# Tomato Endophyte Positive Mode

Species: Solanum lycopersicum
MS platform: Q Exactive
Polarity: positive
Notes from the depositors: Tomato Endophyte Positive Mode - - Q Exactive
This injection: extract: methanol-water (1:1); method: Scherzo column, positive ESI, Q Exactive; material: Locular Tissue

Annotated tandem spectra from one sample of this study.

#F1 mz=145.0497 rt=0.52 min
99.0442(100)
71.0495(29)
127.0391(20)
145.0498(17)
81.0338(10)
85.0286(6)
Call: The ion is C6H9O4+. Confidence 1.00.
Assigned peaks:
- 145.0498 = precursor
- 127.0391 = C6H7O3+ (H2O lost)
- 99.0442 = C5H7O2+ (CH2O2 lost)
- 85.0286 = C4H5O2+ (C2H4O2 lost)
- 81.0338 = C5H5O+ (CH2O2 + H2O lost)
- 71.0495 = C4H7O+ (C2H2O3 lost)

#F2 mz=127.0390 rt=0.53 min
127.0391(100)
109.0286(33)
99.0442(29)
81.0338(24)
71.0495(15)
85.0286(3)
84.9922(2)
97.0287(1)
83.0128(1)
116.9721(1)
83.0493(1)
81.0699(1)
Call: The ion is C6H7O3+. Confidence 1.00.
Assigned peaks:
- 127.0391 = precursor
- 109.0286 = C6H5O2+ (H2O lost)
- 99.0442 = C5H7O2+ (CO lost)
- 97.0287 = C5H5O2+ (CH2O lost)
- 85.0286 = C4H5O2+ (C2H2O lost)
- 84.9922 = C3HO3+ (C3H6 lost)
- 83.0128 = C4H3O2+ (C2H4O lost)
- 81.0338 = C5H5O+ (CH2O2 lost)
- 71.0495 = C4H7O+ (C2O2 lost)

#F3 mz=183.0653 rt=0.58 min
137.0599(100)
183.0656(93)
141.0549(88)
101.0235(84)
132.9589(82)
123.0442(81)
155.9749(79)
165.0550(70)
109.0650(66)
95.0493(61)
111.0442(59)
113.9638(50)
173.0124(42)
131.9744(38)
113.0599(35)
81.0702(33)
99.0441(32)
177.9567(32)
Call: The ion is C9H11O4+. Confidence 0.99.
Assigned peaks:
- 183.0656 = precursor
- 165.0550 = C9H9O3+ (H2O lost)
- 141.0549 = C7H9O3+ (C2H2O lost)
- 137.0599 = C8H9O2+ (CH2O2 lost)
- 123.0442 = C7H7O2+ (C2H4O2 lost)
- 113.0599 = C6H9O2+ (C3H2O2 lost)
- 111.0442 = C6H7O2+ (C3H4O2 lost)
- 109.0650 = C7H9O+ (C2H2O3 lost)
- 101.0235 = C4H5O3+ (C5H6O lost)
- 99.0441 = C5H7O2+ (C4H4O2 lost)
- 95.0493 = C6H7O+ (C3H4O3 lost)
- 81.0702 = C6H9+

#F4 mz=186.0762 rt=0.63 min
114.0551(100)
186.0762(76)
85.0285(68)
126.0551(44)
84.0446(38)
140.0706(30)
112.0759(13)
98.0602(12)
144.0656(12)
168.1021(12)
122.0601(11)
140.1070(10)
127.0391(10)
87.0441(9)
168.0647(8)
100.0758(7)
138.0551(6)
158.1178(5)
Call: The ion is C8H12NO4+. Confidence 1.00.
Assigned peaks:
- 186.0762 = precursor
- 144.0656 = C6H10NO3+ (C2H2O lost)
- 140.0706 = C7H10NO2+ (CH2O2 lost)
- 138.0551 = C7H8NO2+ (CH4O2 lost)
- 127.0391 = C6H7O3+ (C2H5NO lost)
- 126.0551 = C6H8NO2+ (C2H4O2 lost)
- 122.0601 = C7H8NO+ (CH2O2 + H2O lost)
- 114.0551 = C5H8NO2+ (C3H4O2 lost)
- 112.0759 = C6H10NO+ (C2H2O3 lost)
- 100.0758 = C5H10NO+ (C3H2O3 lost)
- 98.0602 = C5H8NO+ (C3H4O3 lost)
- 87.0441 = C4H7O2+ (C4H5NO2 lost)
- 85.0285 = C4H5O2+
- 84.0446 = C4H6NO+

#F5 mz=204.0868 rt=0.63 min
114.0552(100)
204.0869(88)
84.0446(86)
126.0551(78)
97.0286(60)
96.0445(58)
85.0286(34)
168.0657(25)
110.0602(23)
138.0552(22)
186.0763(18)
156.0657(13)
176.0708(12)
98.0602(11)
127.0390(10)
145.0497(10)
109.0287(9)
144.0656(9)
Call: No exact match. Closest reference: Glucosamine, NC1C(O)OC(CO)C(O)C1O ([M+H-H2O]+ 162.0761), shifted by +42.0106 (+C2H2O). 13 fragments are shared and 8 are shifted. Ion formula C8H14NO5+. The formula is firmer than the structure.
Assigned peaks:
- 204.0869 = precursor
- 186.0763 = C8H12NO4+ (H2O lost)
- 168.0657 = C8H10NO3+ (2 H2O lost)
- 156.0657 = C7H10NO3+ (CH4O2 lost)
- 145.0497 = C6H9O4+ (C2H5NO lost)
- 144.0656 = C6H10NO3+ (C2H4O2 lost)
- 138.0552 = C7H8NO2+ (CH6O3 lost)
- 127.0390 = C6H7O3+ (C2H7NO2 lost)
- 126.0551 = C6H8NO2+ (C2H6O3 lost)
- 114.0552 = C5H8NO2+ (C3H6O3 lost)
- 110.0602 = C6H8NO+ (C2H6O4 lost)
- 109.0287 = C6H5O2+ (C2H9NO3 lost)
- 98.0602 = C5H8NO+
- 97.0286 = C5H5O2+
- 96.0445 = C5H6NO+
- 85.0286 = C4H5O2+
- 84.0446 = C4H6NO+

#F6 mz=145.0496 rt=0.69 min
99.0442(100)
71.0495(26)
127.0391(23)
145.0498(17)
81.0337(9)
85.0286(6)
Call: The ion is C6H9O4+. Confidence 1.00.
Assigned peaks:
- 145.0498 = precursor
- 127.0391 = C6H7O3+ (H2O lost)
- 99.0442 = C5H7O2+ (CH2O2 lost)
- 85.0286 = C4H5O2+ (C2H4O2 lost)
- 81.0337 = C5H5O+ (CH2O2 + H2O lost)
- 71.0495 = C4H7O+ (C2H2O3 lost)

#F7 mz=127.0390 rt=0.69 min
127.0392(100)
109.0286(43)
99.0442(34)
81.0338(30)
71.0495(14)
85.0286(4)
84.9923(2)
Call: The ion is C6H7O3+. Confidence 1.00.
Assigned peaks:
- 127.0392 = precursor
- 109.0286 = C6H5O2+ (H2O lost)
- 99.0442 = C5H7O2+ (CO lost)
- 85.0286 = C4H5O2+ (C2H2O lost)
- 81.0338 = C5H5O+ (CH2O2 lost)
- 71.0495 = C4H7O+ (C2O2 lost)

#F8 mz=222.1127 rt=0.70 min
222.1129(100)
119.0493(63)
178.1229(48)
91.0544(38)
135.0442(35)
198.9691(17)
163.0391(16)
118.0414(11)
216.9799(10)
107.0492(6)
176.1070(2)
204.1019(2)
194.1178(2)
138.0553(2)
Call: The ion is C12H16NO3+. Confidence 1.00.
Assigned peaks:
- 222.1129 = precursor
- 178.1229 = C11H16NO+ (CO2 lost)
- 163.0391 = C9H7O3+ (C3H9N lost)
- 135.0442 = C8H7O2+ (C4H9NO lost)
- 119.0493 = C8H7O+
- 118.0414 = C8H6O+•
- 107.0492 = C7H7O+
- 91.0544 = C7H7+

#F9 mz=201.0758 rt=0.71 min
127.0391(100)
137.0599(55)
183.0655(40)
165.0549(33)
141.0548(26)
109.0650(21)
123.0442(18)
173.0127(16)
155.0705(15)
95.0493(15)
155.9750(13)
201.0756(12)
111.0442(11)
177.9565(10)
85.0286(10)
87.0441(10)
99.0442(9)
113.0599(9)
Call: The ion is C9H13O5+. Confidence 0.99.
Assigned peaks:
- 201.0756 = precursor
- 183.0655 = C9H11O4+ (H2O lost)
- 165.0549 = C9H9O3+ (2 H2O lost)
- 155.0705 = C8H11O3+ (CH2O2 lost)
- 141.0548 = C7H9O3+ (C2H4O2 lost)
- 137.0599 = C8H9O2+ (CH2O2 + H2O lost)
- 127.0391 = C6H7O3+ (C3H6O2 lost)
- 123.0442 = C7H7O2+ (C2H6O3 lost)
- 113.0599 = C6H9O2+ (C3H4O3 lost)
- 111.0442 = C6H7O2+ (C3H6O3 lost)
- 109.0650 = C7H9O+ (C2H4O4 lost)
- 99.0442 = C5H7O2+
- 95.0493 = C6H7O+
- 87.0441 = C4H7O2+
- 85.0286 = C4H5O2+

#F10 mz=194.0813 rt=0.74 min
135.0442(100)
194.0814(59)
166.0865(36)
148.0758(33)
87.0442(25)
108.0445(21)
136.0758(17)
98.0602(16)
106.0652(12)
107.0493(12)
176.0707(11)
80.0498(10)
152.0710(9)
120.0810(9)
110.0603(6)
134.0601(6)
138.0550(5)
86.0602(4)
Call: The ion is C10H12NO3+. Confidence 0.99.
Assigned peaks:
- 194.0814 = precursor
- 176.0707 = C10H10NO2+ (H2O lost)
- 166.0865 = C9H12NO2+ (CO lost)
- 152.0710 = C8H10NO2+ (C2H2O lost)
- 148.0758 = C9H10NO+ (CH2O2 lost)
- 138.0550 = C7H8NO2+ (C3H4O lost)
- 136.0758 = C8H10NO+ (C2H2O2 lost)
- 135.0442 = C8H7O2+ (C2H5NO lost)
- 134.0601 = C8H8NO+ (C2H4O2 lost)
- 120.0810 = C8H10N+ (C2H2O3 lost)
- 110.0603 = C6H8NO+ (C4H4O2 lost)
- 108.0445 = C6H6NO+ (C4H6O2 lost)
- 107.0493 = C7H7O+ (C3H5NO2 lost)
- 106.0652 = C7H8N+ (C3H4O3 lost)
- 98.0602 = C5H8NO+ (C5H4O2 lost)
- 87.0442 = C4H7O2+
- 80.0498 = C5H6N+

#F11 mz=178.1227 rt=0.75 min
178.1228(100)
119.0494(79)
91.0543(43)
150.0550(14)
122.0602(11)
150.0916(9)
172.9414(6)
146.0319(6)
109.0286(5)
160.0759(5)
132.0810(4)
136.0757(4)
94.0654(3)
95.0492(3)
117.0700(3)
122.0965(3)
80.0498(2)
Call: The ion is C11H16NO+. Confidence 1.00.
Assigned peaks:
- 178.1228 = precursor
- 150.0916 = C9H12NO+ (C2H4 lost)
- 136.0757 = C8H10NO+ (C3H6 lost)
- 132.0810 = C9H10N+ (C2H6O lost)
- 122.0602 = C7H8NO+ (C4H8 lost)
- 119.0494 = C8H7O+ (C3H9N lost)
- 94.0654 = C6H8N+ (C5H8O lost)
- 91.0543 = C7H7+ (C4H9NO lost)

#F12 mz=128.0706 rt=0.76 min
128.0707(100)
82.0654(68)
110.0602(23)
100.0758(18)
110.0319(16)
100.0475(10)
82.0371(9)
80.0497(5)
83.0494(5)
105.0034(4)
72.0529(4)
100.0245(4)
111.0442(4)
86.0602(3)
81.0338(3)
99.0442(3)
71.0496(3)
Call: The ion is C6H10NO2+. Confidence 1.00.
Assigned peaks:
- 128.0707 = precursor
- 111.0442 = C6H7O2+ (NH3 lost)
- 110.0602 = C6H8NO+ (H2O lost)
- 100.0758 = C5H10NO+ (CO lost)
- 86.0602 = C4H8NO+ (C2H2O lost)
- 83.0494 = C5H7O+ (CH3NO lost)
- 82.0654 = C5H8N+ (CH2O2 lost)
- 80.0497 = C5H6N+ (CH4O2 lost)

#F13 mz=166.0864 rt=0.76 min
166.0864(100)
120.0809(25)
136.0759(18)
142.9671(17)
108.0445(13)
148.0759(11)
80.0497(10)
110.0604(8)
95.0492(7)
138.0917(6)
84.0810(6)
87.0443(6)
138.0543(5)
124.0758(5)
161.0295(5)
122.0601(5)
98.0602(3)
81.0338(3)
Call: The ion is C9H12NO2+. Confidence 0.91.
Assigned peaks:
- 166.0864 = precursor
- 148.0759 = C9H10NO+ (H2O lost)
- 138.0917 = C8H12NO+ (CO lost)
- 138.0543 = C7H8NO2+ (C2H4 lost)
- 136.0759 = C8H10NO+ (CH2O lost)
- 124.0758 = C7H10NO+ (C2H2O lost)
- 122.0601 = C7H8NO+ (C2H4O lost)
- 120.0809 = C8H10N+ (CH2O2 lost)
- 110.0604 = C6H8NO+ (C3H4O lost)
- 108.0445 = C6H6NO+ (C3H6O lost)
- 98.0602 = C5H8NO+ (C4H4O lost)
- 95.0492 = C6H7O+ (C3H5NO lost)
- 87.0443 = C4H7O2+ (C5H5N lost)
- 84.0810 = C5H10N+ (C4H2O2 lost)
- 81.0338 = C5H5O+ (C4H7NO lost)
- 80.0497 = C5H6N+ (C4H6O2 lost)

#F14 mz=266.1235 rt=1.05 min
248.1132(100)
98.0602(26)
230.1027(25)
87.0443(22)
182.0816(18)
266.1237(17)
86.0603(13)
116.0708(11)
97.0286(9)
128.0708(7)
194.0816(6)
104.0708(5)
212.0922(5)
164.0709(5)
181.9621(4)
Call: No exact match. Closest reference: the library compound, O=CC(NCC(O)C(O)CO)C(O)C(O)C(O)CO ([M+H]+ 284.1340), shifted by -18.0106 (-H2O). 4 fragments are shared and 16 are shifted. Ion formula C10H20NO7+. Treat the relationship as a lead only.
Assigned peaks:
- 266.1237 = precursor
- 248.1132 = C10H18NO6+ (H2O lost)
- 230.1027 = C10H16NO5+ (2 H2O lost)
- 212.0922 = C10H14NO4+ (3 H2O lost)
- 194.0816 = C10H12NO3+ (H8O4 lost)
- 182.0816 = C9H12NO3+ (CH8O4 lost)
- 164.0709 = C9H10NO2+
- 128.0708 = C6H10NO2+
- 116.0708 = C5H10NO2+
- 104.0708 = C4H10NO2+
- 98.0602 = C5H8NO+
- 97.0286 = C5H5O2+
- 87.0443 = C4H7O2+
- 86.0603 = C4H8NO+

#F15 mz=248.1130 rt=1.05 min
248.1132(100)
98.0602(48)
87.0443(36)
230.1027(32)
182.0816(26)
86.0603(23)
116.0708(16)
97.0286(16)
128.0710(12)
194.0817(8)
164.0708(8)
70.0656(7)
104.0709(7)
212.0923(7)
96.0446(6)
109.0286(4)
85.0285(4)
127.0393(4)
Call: The ion is C10H18NO6+. Confidence 1.00.
Assigned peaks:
- 248.1132 = precursor
- 230.1027 = C10H16NO5+ (H2O lost)
- 212.0923 = C10H14NO4+ (2 H2O lost)
- 194.0817 = C10H12NO3+ (3 H2O lost)
- 182.0816 = C9H12NO3+ (CH6O3 lost)
- 164.0708 = C9H10NO2+ (CH8O4 lost)
- 128.0710 = C6H10NO2+
- 127.0393 = C6H7O3+
- 116.0708 = C5H10NO2+
- 109.0286 = C6H5O2+
- 104.0709 = C4H10NO2+
- 98.0602 = C5H8NO+
- 97.0286 = C5H5O2+
- 96.0446 = C5H6NO+
- 87.0443 = C4H7O2+
- 86.0603 = C4H8NO+
- 85.0285 = C4H5O2+
- 70.0656 = C4H8N+

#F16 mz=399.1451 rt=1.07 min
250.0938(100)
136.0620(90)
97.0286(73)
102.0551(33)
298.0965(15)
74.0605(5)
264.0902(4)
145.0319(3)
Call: S-adenosyl-L-methionine, C15H22N6O5S, [M+H]+, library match (level 2). SMILES C[S+](CCC(N)C(=O)[O-])CC1OC(n2cnc3c(N)ncnc32)C(O)C1O.
Assigned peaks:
- 298.0965 = C11H16N5O3S+
- 250.0938 = C10H12N5O3+ (piece *CC1OC(n2cnc3c(N)ncnc32)C(O)C1O)
- 136.0620 = C5H6N5+ protonated adenine
- 102.0551 = C4H8NO2+
- 97.0286 = C5H5O2+

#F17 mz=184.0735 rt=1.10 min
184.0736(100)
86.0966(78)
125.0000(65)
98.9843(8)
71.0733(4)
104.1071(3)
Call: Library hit: Phosphocholine; C5H15NO4P; [M]+; C[N+](C)(C)CCOP(=O)(O)O.
Assigned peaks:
- 184.0736 = precursor
- 125.0000 = C2H6O4P+ (C3H9N lost)
- 104.1071 = C5H14NO+ choline
- 98.9843 = H4O4P+ (C5H11N lost)
- 86.0966 = C5H12N+ (H3PO4 lost)

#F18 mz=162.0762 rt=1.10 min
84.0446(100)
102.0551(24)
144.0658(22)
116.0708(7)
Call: C6H12NO4+; most likely C6H11NO4 as [M+H]+. No structure assigned. Confidence 0.99.
Structure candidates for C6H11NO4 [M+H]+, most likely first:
- methyl glutamate, COC(=O)C(N)CCC(=O)O, p=51%
- something else, p=49%
Assigned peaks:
- 144.0658 = C6H10NO3+ (H2O lost)
- 116.0708 = C5H10NO2+ (CH2O2 lost)
- 102.0551 = C4H8NO2+ (C2H4O2 lost)
- 84.0446 = C4H6NO+ (C2H6O3 lost)

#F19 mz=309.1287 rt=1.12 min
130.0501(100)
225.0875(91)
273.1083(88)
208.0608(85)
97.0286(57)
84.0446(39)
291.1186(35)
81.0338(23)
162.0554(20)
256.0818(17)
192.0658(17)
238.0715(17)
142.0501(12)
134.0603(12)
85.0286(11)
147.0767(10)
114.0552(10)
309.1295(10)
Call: C11H21N2O8+; most likely C11H20N2O8 as [M+H]+. No structure assigned. Confidence 1.00.
Structure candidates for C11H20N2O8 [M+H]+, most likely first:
- NC(=O)CCC(NCC(=O)C(O)C(O)C(O)CO)C(=O)O, p=45%
- NC(=O)CCC(NC(C=O)C(O)C(O)C(O)CO)C(=O)O (in silico), p=3%
- something else, p=52%
Assigned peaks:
- 309.1295 = precursor
- 291.1186 = C11H19N2O7+ (H2O lost)
- 273.1083 = C11H17N2O6+ (2 H2O lost)
- 256.0818 = C11H14NO6+ (2 H2O + NH3 lost)
- 238.0715 = C11H12NO5+ (H9NO3 lost)
- 225.0875 = C10H13N2O4+ (CH8O4 lost)
- 208.0608 = C10H10NO4+
- 192.0658 = C10H10NO3+
- 162.0554 = C9H8NO2+
- 147.0767 = C5H11N2O3+
- 142.0501 = C6H8NO3+
- 134.0603 = C8H8NO+
- 130.0501 = C5H8NO3+
- 114.0552 = C5H8NO2+
- 97.0286 = C5H5O2+
- 85.0286 = C4H5O2+
- 84.0446 = C4H6NO+
- 81.0338 = C5H5O+

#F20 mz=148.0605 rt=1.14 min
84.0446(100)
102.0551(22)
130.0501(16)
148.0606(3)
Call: glutamic acid, NC(CCC(=O)O)C(=O)O; C5H9NO4, [M+H]+. No standard was run. Confidence 0.94.
Structure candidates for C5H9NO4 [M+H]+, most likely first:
- glutamic acid, NC(CCC(=O)O)C(=O)O, p=94%
- something else, p=6%
Assigned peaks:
- 148.0606 = precursor
- 130.0501 = C5H8NO3+ (H2O lost)
- 102.0551 = C4H8NO2+ (CH2O2 lost)
- 84.0446 = C4H6NO+ (CH2O2 + H2O lost)

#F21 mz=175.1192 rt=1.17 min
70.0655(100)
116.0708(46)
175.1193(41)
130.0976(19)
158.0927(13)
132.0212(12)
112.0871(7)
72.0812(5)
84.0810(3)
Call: The ion is C6H15N4O2+. Confidence 1.00.
Assigned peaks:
- 175.1193 = precursor
- 158.0927 = C6H12N3O2+ (NH3 lost)
- 130.0976 = C5H12N3O+ (CH3NO lost)
- 116.0708 = C5H10NO2+ (CH5N3 lost)
- 112.0871 = C5H10N3+ (CH5NO2 lost)
- 72.0812 = C4H10N+
- 70.0655 = C4H8N+

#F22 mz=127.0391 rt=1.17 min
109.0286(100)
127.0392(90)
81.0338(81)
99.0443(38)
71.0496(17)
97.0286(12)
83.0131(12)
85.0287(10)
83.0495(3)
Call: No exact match. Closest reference: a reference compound, Cc1cc(O)c(C)o1 ([M+H]+ 113.0597), shifted by +13.9793 (+O -H2). 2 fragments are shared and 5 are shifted. Ion C6H7O3+, neutral C6H6O3. Suggests CH2 oxidized to a carbonyl. The scaffold is a hypothesis.
Assigned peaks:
- 127.0392 = precursor
- 109.0286 = C6H5O2+ (H2O lost)
- 99.0443 = C5H7O2+ (CO lost)
- 85.0287 = C4H5O2+ (C2H2O lost)
- 83.0131 = C4H3O2+ (C2H4O lost)
- 81.0338 = C5H5O+ (CH2O2 lost)
- 71.0496 = C4H7O+ (C2O2 lost)

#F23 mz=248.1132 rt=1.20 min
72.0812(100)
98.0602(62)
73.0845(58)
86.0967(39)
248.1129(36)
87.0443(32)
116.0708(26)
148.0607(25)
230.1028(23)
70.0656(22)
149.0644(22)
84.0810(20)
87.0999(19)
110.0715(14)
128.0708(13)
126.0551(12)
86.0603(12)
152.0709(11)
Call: The ion is C10H18NO6+. Confidence 1.00.
Assigned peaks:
- 248.1129 = precursor
- 230.1028 = C10H16NO5+ (H2O lost)
- 152.0709 = C8H10NO2+ (C2H8O4 lost)
- 148.0607 = C5H10NO4+
- 128.0708 = C6H10NO2+
- 126.0551 = C6H8NO2+
- 116.0708 = C5H10NO2+
- 98.0602 = C5H8NO+
- 87.0443 = C4H7O2+
- 86.0967 = C5H12N+
- 86.0603 = C4H8NO+
- 84.0810 = C5H10N+
- 72.0812 = C4H10N+
- 70.0656 = C4H8N+

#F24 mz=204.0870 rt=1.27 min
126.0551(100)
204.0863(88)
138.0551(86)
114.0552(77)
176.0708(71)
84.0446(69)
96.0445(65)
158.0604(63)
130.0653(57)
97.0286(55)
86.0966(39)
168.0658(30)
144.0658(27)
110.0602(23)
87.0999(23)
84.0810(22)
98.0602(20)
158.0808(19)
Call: The ion is C8H14NO5+. Confidence 0.98.
Structure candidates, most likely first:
- CC1=NC2C(O1)OC(CO)C(O)C2O as [M+H]+, p=13%
- CC(=O)NC1C(O)C(O)OC(CO)C1O as [M+H-H2O]+, p=3%
- something else, p=84%
Assigned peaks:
- 204.0863 = precursor
- 168.0658 = C8H10NO3+ (2 H2O lost)
- 158.0808 = C7H12NO3+ (CH2O2 lost)
- 144.0658 = C6H10NO3+ (C2H4O2 lost)
- 138.0551 = C7H8NO2+ (CH6O3 lost)
- 126.0551 = C6H8NO2+ (C2H6O3 lost)
- 114.0552 = C5H8NO2+ (C3H6O3 lost)
- 110.0602 = C6H8NO+ (C2H6O4 lost)
- 98.0602 = C5H8NO+
- 97.0286 = C5H5O2+
- 96.0445 = C5H6NO+
- 86.0966 = C5H12N+
- 84.0810 = C5H10N+
- 84.0446 = C4H6NO+

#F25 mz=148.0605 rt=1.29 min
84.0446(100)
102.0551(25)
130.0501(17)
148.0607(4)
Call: glutamic acid, NC(CCC(=O)O)C(=O)O; C5H9NO4, [M+H]+. No standard was run. Confidence 0.94.
Structure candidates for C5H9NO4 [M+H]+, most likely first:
- glutamic acid, NC(CCC(=O)O)C(=O)O, p=94%
- something else, p=6%
Assigned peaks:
- 148.0607 = precursor
- 130.0501 = C5H8NO3+ (H2O lost)
- 102.0551 = C4H8NO2+ (CH2O2 lost)
- 84.0446 = C4H6NO+ (CH2O2 + H2O lost)

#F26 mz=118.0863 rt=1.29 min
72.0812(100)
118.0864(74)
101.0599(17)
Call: The ion is C5H12NO2+. Likely class: Carboxylic acids and derivatives. Confidence 1.00.
Assigned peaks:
- 118.0864 = precursor
- 101.0599 = C5H9O2+ (NH3 lost)
- 72.0812 = C4H10N+ (CH2O2 lost)

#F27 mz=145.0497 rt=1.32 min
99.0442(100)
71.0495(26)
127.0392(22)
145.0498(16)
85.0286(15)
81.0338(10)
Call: The ion is C6H9O4+. Confidence 1.00.
Assigned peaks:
- 145.0498 = precursor
- 127.0392 = C6H7O3+ (H2O lost)
- 99.0442 = C5H7O2+ (CH2O2 lost)
- 85.0286 = C4H5O2+ (C2H4O2 lost)
- 81.0338 = C5H5O+ (CH2O2 + H2O lost)
- 71.0495 = C4H7O+ (C2H2O3 lost)

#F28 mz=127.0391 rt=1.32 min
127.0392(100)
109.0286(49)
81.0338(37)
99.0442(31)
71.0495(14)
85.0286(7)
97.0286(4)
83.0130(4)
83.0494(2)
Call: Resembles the [M+H]+ spectrum of a known compound (Cc1cc(O)c(C)o1, m/z 113.0597); the precursor differs by +O -H2. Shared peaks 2, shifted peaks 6. So [M+H]+ of C6H6O3. Most simply CH2 oxidized to a carbonyl, position undetermined. The link is tentative. Co-elutes with F27, which gives this ion as a fragment: possibly formed in the source.
Assigned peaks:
- 127.0392 = precursor
- 109.0286 = C6H5O2+ (H2O lost)
- 99.0442 = C5H7O2+ (CO lost)
- 85.0286 = C4H5O2+ (C2H2O lost)
- 83.0130 = C4H3O2+ (C2H4O lost)
- 81.0338 = C5H5O+ (CH2O2 lost)
- 71.0495 = C4H7O+ (C2O2 lost)

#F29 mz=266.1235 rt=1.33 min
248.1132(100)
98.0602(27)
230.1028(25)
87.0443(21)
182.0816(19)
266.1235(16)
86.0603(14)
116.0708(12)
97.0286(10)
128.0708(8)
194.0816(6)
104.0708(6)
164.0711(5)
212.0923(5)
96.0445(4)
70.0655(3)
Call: Level 3: related to the [M+H]+ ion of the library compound, O=CC(NCC(O)C(O)CO)C(O)C(O)C(O)CO, with -H2O (-18.0106 Da). 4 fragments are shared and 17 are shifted. That gives C10H20NO7+. Treat the relationship as a lead only.
Assigned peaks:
- 266.1235 = precursor
- 248.1132 = C10H18NO6+ (H2O lost)
- 230.1028 = C10H16NO5+ (2 H2O lost)
- 212.0923 = C10H14NO4+ (3 H2O lost)
- 194.0816 = C10H12NO3+ (H8O4 lost)
- 182.0816 = C9H12NO3+ (CH8O4 lost)
- 164.0711 = C9H10NO2+
- 128.0708 = C6H10NO2+
- 116.0708 = C5H10NO2+
- 104.0708 = C4H10NO2+
- 98.0602 = C5H8NO+
- 97.0286 = C5H5O2+
- 96.0445 = C5H6NO+
- 87.0443 = C4H7O2+
- 86.0603 = C4H8NO+
